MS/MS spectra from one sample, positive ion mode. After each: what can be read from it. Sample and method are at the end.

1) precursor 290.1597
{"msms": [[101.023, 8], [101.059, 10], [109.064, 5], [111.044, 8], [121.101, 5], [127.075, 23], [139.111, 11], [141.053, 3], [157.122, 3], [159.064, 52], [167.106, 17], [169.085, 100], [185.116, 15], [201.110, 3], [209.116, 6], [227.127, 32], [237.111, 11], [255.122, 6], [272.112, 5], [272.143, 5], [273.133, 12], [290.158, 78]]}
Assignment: The ion is C13H24NO6+. Elutes at 156 s.
Assigned peaks: 290.158: C13H24NO6+ precursor | 273.133: C13H21O6+ (NH3 lost) | 255.122: C13H19O5+ (H2O + NH3 lost) | 237.111: C13H17O4+ (2 H2O + NH3 lost) | 227.127: C12H19O4+ (CH5NO2 lost) | 209.116: C12H17O3+ (CH7NO3 lost) | 185.116: C10H17O3+ | 169.085: C9H13O3+ | 167.106: C10H15O2+ | 159.064: C7H11O4+ | 139.111: C9H15O+ | 127.075: C7H11O2+ | 121.101: C9H13+ | 111.044: C6H7O2+ | 109.064: C7H9O+ | 101.059: C5H9O2+ | 101.023: C4H5O3+

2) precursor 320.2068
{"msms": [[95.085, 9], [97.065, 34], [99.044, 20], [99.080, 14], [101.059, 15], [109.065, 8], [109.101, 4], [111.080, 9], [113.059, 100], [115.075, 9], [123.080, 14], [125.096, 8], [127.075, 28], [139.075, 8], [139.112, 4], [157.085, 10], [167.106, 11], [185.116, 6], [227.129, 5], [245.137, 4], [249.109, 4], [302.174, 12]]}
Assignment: C15H30NO6+; most likely C15H26O6 as [M+NH4]+. No structure assigned. Elutes at 255 s.
Assigned peaks: 245.137: C12H21O5+ (C3H9NO lost) | 227.129: C12H19O4+ (C3H11NO2 lost) | 185.116: C10H17O3+ | 167.106: C10H15O2+ | 157.085: C8H13O3+ | 139.112: C9H15O+ | 139.075: C8H11O2+ | 127.075: C7H11O2+ | 125.096: C8H13O+ | 123.080: C8H11O+ | 115.075: C6H11O2+ | 113.059: C6H9O2+ | 111.080: C7H11O+ | 109.101: C8H13+ | 109.065: C7H9O+ | 101.059: C5H9O2+ | 99.080: C6H11O+ | 99.044: C5H7O2+ | 97.065: C6H9O+ | 95.085: C7H11+
Possible structures for C15H26O6 [M+NH4]+ (probability): CC1(C)OCC(C2OC(C)(C)OC2C2COC(C)(C)O2)O1 21% | none of these 79%

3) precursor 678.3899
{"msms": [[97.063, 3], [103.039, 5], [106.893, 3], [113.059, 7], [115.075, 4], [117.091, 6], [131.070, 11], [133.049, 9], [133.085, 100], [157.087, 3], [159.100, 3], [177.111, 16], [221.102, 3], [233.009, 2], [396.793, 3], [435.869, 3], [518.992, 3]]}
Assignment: C29H60NO16+; most likely C29H56O16 as [M+NH4]+. No structure assigned. Elutes at 274 s.
Assigned peaks: 177.111: C8H17O4+ | 133.085: C6H13O3+ | 133.049: C5H9O4+ | 131.070: C6H11O3+ | 117.091: C6H13O2+ | 113.059: C6H9O2+ | 103.039: C4H7O3+
Possible structures for C29H56O16 [M+NH4]+ (probability): C=COCCOCCOCCOCCOCCOCCOCCOCCOCCOCCOCCOCCOCCOC(=O)O (in silico) 7% | CC(C)(C)OC(=O)COCCOCCOCCOCCOCCOCCOCCOCCOCCOCCOCCOC(=O)O (in silico) 5% | none of these 88%

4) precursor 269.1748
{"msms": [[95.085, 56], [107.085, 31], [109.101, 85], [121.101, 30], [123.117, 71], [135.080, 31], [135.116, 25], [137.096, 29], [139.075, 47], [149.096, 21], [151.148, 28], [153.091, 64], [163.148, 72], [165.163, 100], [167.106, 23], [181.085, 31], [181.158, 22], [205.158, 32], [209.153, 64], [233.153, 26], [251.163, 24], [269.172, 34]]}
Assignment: The ion is C15H25O4+. Elutes at 290 s.
Assigned peaks: 269.172: C15H25O4+ precursor | 251.163: C15H23O3+ (H2O lost) | 233.153: C15H21O2+ (2 H2O lost) | 209.153: C13H21O2+ (C2H4O2 lost) | 205.158: C14H21O+ (CH2O2 + H2O lost) | 181.158: C12H21O+ (C3H4O3 lost) | 181.085: C10H13O3+ (C5H12O lost) | 167.106: C10H15O2+ | 165.163: C12H21+ | 163.148: C12H19+ | 153.091: C9H13O2+ | 151.148: C11H19+ | 149.096: C10H13O+ | 139.075: C8H11O2+ | 137.096: C9H13O+ | 135.116: C10H15+ | 135.080: C9H11O+ | 123.117: C9H15+ | 121.101: C9H13+ | 109.101: C8H13+ | 107.085: C8H11+ | 95.085: C7H11+

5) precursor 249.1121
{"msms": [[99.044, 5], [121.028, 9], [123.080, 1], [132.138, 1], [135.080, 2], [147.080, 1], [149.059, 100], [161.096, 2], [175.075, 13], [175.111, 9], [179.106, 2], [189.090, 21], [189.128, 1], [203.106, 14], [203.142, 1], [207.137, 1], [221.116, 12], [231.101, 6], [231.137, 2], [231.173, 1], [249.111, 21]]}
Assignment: The ion is C14H17O4+. Elutes at 341 s.
Assigned peaks: 249.111: C14H17O4+ precursor | 231.101: C14H15O3+ (H2O lost) | 221.116: C13H17O3+ (CO lost) | 203.106: C13H15O2+ (CH2O2 lost) | 189.090: C12H13O2+ (C2H4O2 lost) | 175.111: C12H15O+ (C2H2O3 lost) | 175.075: C11H11O2+ (C3H6O2 lost) | 149.059: C9H9O2+ | 121.028: C7H5O2+ | 99.044: C5H7O2+

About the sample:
Source: Homo sapiens
Mass spectrometer: LTQ Orbitrap Velos
Preparation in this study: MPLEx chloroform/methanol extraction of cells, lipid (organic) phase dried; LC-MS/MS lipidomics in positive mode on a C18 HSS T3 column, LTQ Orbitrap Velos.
Sample: time: 12 h; method: lipidomics LC-MS/MS, HSST3 column, positive mode; treatment: icMERS-CoV infection; material: primary lung fibroblasts
Title: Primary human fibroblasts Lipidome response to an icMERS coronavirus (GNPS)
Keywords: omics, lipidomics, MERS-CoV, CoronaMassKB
